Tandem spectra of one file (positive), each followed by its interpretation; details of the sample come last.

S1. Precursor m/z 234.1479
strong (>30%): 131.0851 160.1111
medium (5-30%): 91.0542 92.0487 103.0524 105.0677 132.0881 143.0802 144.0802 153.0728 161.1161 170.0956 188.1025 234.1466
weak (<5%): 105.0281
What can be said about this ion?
Composition C14H20NO2+; not identified further. Class: Piperidines. Observed at 3.3 min.
Fragment ions: 91.0542 = C7H7+ | 92.0487 = C6H6N+ | 131.0851 = C10H11+ | 144.0802 = C10H10N+ (loss of C4H10O2) | 160.1111 = C11H14N+ (loss of C3H6O2) | 170.0956 = C12H12N+ (loss of C2H8O2) | 234.1466 = C14H20NO2+ (precursor)

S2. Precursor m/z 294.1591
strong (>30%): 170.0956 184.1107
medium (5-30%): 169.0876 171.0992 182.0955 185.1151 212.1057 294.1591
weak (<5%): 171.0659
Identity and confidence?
[M+H]+, C18H19N3O, Cc1nccn1CC1CCc2c(c3ccccc3n2C)C1=O, ondansetron [level 2]. Observed at 3.4 min.
Fragment ions: 170.0956 = C12H12N+ | 182.0955 = C13H12N+ | 184.1107 = C13H14N+ | 212.1057 = C14H14NO+ (*CC1CCc2c(c3ccccc3n2C)C1=O) | 294.1591 = C18H20N3O+ (precursor)

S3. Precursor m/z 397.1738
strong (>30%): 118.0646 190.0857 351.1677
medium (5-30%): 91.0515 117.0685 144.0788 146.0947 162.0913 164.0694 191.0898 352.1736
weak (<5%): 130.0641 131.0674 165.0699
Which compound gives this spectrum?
[M+H]+, C22H24N2O5, O=C(O)CN1C(=O)C(NC(CCc2ccccc2)C(=O)O)CCc2ccccc21, Benazeprilat [level 2]. Observed at 3.5 min.
Fragment ions: 117.0685 = C9H9+ | 118.0646 = C8H8N+ | 130.0641 = C9H8N+ | 162.0913 = C10H12NO+ | 164.0694 = C9H10NO2+ | 190.0857 = C11H12NO2+ | 351.1677 = C21H23N2O3+ (loss of CH2O2)

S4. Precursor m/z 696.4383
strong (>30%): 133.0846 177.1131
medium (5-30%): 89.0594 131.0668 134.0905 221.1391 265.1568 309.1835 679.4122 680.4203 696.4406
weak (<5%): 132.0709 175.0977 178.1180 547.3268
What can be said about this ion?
Composition C30H66NO16+; not identified further. Observed at 3.5 min.
Fragment ions: 89.0594 = C4H9O2+ | 133.0846 = C6H13O3+ | 177.1131 = C11H15NO+• | 221.1391 = C13H19NO2+• | 265.1568 = C19H21O+ | 309.1835 = C21H25O2+ | 547.3268 = C24H51O13+ | 679.4122 = C30H63O16+ (loss of NH3) | 696.4406 = C30H66NO16+ (precursor)

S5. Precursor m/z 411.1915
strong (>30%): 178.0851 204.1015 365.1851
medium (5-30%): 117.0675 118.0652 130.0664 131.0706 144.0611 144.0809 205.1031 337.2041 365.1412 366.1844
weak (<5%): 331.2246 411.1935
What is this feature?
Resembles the [M+H]+ spectrum of Benazeprilat (O=C(O)CN1C(=O)C(NC(CCc2ccccc2)C(=O)O)CCc2ccccc21, m/z 397.1758); the precursor differs by +CH2. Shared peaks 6, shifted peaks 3. That gives C23H26N2O5 ([M+H]+). The formula is firmer than the structure. Observed at 4.0 min.
Fragment ions: 118.0652 = C8H8N+ | 131.0706 = C6H11O3+ | 144.0809 = C10H10N+ | 178.0851 = C10H12NO2+ | 204.1015 = C12H14NO2+ | 365.1851 = C22H25N2O3+ (loss of CH2O2) | 411.1935 = C23H27N2O5+ (precursor)

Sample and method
Species: Homo sapiens
Instrument: maXis
Study design: Plasma from patients with Staphylococcus aureus infection was profiled by untargeted LC-MS/MS to find infection biomarkers.
Run details: material: plasma
Dataset: S aureus infection biomarkers
